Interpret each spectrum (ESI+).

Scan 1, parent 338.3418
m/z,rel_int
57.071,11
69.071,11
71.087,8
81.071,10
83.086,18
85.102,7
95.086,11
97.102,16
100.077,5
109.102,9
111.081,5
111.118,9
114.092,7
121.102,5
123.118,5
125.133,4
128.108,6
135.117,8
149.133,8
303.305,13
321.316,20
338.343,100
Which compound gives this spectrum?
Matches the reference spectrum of FA 22:1 amide: C22H43NO, ion [M+H]+. Eluted at 74 s.

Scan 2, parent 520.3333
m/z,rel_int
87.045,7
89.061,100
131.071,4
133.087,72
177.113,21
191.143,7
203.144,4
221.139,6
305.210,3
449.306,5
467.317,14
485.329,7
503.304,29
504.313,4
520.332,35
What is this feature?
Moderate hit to undecaethylene glycol, OCCOCCOCCOCCOCCOCCOCCOCCOCCOCCOCCO; C22H46O12 as [M+NH4]+. The formula is firmer than the structure. Eluted at 103 s.

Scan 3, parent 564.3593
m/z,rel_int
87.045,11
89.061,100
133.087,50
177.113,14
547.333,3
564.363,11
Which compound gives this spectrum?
[M+NH4]+, C24H50O13, OCCOCCOCCOCCOCCOCCOCCOCCOCCOCCOCCOCCO, dodecaethylene glycol [level 2]. Eluted at 104 s.

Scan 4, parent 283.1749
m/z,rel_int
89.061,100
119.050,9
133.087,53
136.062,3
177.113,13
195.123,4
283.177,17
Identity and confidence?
Putatively Hexaethylene glycol (C12H26O7, [M+H]+): OCCOCCOCCOCCOCCOCCO. Eluted at 105 s.

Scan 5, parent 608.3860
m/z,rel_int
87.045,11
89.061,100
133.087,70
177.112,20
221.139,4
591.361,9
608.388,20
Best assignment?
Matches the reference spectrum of HO-PEG13-OH. Formula C26H54O14, ion [M+NH4]+, structure OCCOCCOCCOCCOCCOCCOCCOCCOCCOCCOCCOCCOCCO. Eluted at 106 s.

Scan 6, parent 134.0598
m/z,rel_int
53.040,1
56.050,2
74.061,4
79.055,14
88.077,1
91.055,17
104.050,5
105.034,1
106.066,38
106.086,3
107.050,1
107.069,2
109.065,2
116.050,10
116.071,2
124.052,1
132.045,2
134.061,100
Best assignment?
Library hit: N-Methylanthranilic Acid; C8H9NO2; [M+H-H2O]+; CNc1ccccc1C(=O)O. Eluted at 161 s.

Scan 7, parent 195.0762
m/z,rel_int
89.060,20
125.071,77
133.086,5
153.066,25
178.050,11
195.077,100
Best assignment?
Unassigned. Eluted at 176 s.

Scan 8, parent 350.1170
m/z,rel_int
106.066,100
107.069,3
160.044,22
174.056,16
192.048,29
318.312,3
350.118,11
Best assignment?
[M+H]+ of Ampicillin (C16H19N3O4S); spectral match. O=C(O)C1N2C(=O)C(NC(=O)C(N)c3ccccc3)C2SC1(C)C. Eluted at 204 s.

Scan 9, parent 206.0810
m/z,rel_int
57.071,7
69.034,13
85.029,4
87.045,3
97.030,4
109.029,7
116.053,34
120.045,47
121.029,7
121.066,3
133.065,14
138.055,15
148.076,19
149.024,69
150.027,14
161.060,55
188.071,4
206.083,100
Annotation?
Unknown. Eluted at 217 s.

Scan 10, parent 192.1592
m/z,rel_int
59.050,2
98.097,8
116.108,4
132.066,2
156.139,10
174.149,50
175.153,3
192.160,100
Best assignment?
[M+H]+ of Triisopropanolamine (C9H21NO3); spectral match. CC(O)CN(CC(C)O)CC(C)O. Eluted at 231 s.

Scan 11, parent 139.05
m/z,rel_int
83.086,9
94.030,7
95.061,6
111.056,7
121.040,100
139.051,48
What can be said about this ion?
C6H6N2O2, seen as [M+H]+. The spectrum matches Urocanic acid, O=C(O)C=Cc1cnc[nH]1 (MSI level 2). Eluted at 236 s.

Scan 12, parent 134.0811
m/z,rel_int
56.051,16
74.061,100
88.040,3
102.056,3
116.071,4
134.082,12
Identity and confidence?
Unknown. Eluted at 253 s.

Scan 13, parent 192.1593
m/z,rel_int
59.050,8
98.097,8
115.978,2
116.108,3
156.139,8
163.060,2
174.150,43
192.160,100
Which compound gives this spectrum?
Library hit: Triisopropanolamine; C9H21NO3; [M+H]+; C(C)(O)CN(CC(C)O)CC(C)O. Eluted at 294 s.

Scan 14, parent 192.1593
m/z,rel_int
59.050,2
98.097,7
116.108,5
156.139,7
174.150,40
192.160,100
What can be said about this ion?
Putatively Triisopropanolamine (C9H21NO3, [M+H]+): CC(O)CN(CC(C)O)CC(C)O. Eluted at 305 s.

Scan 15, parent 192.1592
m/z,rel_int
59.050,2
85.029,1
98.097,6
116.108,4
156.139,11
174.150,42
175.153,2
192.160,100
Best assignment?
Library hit: Triisopropanolamine; C9H21NO3; [M+H]+; CC(O)CN(CC(C)O)CC(C)O. Eluted at 315 s.

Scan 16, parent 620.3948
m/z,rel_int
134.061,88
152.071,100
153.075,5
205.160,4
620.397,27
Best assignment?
Unknown. Eluted at 357 s.

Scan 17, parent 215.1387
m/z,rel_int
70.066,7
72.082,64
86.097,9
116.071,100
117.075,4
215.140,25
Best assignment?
[M+H]+ of Valylproline (C10H18N2O3); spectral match. C(N)(C(=O)N1CCCC1C(=O)O)C(C)C. Eluted at 426 s.

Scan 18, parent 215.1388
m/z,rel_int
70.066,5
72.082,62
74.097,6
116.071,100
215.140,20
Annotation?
C10H18N2O3, seen as [M+H]+. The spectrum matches Valylproline, CC(C)C(N)C(=O)N1CCCC1C(=O)O (MSI level 2). Eluted at 437 s.

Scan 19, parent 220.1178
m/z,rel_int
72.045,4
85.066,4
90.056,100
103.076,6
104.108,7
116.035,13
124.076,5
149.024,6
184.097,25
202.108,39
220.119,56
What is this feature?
C9H17NO5, seen as [M+H]+. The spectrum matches pantothenic acid, CC(C)(CO)C(O)C(=O)NCCC(=O)O (MSI level 2). Eluted at 444 s.

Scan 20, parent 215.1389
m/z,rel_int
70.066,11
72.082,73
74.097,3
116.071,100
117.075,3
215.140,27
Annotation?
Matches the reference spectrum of Valylproline. Formula C10H18N2O3, ion [M+H]+, structure CC(C)C(N)C(=O)N1CCCC1C(=O)O. Eluted at 458 s.

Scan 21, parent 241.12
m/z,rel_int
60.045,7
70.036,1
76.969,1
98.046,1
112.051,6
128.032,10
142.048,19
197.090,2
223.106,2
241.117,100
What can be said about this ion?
No annotation. Eluted at 470 s.

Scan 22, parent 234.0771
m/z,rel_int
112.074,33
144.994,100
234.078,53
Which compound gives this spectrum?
No confident match or formula. Eluted at 549 s.

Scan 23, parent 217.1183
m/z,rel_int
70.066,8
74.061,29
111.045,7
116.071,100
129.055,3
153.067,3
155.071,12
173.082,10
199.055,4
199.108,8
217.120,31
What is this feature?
C9H16N2O4, [M+H]+: H-thr-pro-oh or an isomer (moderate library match). CC(O)C(N)C(=O)N1CCCC1C(=O)O. Eluted at 569 s.

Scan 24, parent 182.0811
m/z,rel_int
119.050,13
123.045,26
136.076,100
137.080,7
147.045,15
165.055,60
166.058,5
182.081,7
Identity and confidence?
Tyrosine, C9H11NO3, [M+H]+, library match (level 2). SMILES NC(Cc1ccc(O)cc1)C(=O)O. Eluted at 606 s.

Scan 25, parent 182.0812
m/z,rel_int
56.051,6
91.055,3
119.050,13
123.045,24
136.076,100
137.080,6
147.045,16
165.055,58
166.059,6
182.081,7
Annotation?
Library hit: Tyrosine; C9H11NO3; [M+H]+; c1(O)ccc(CC(N)C(=O)O)cc1. Eluted at 617 s.

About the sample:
Instrument: Q Exactive
Preparation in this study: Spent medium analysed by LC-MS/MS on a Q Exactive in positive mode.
Run details: method: Q Exactive, positive mode, LC-MS/MS; material: spent medium; run type: medium control; treatment: no bacteria (control)
Project: Avena isolates exudates uptake
Tags: Avena, isolates, exudates, uptake
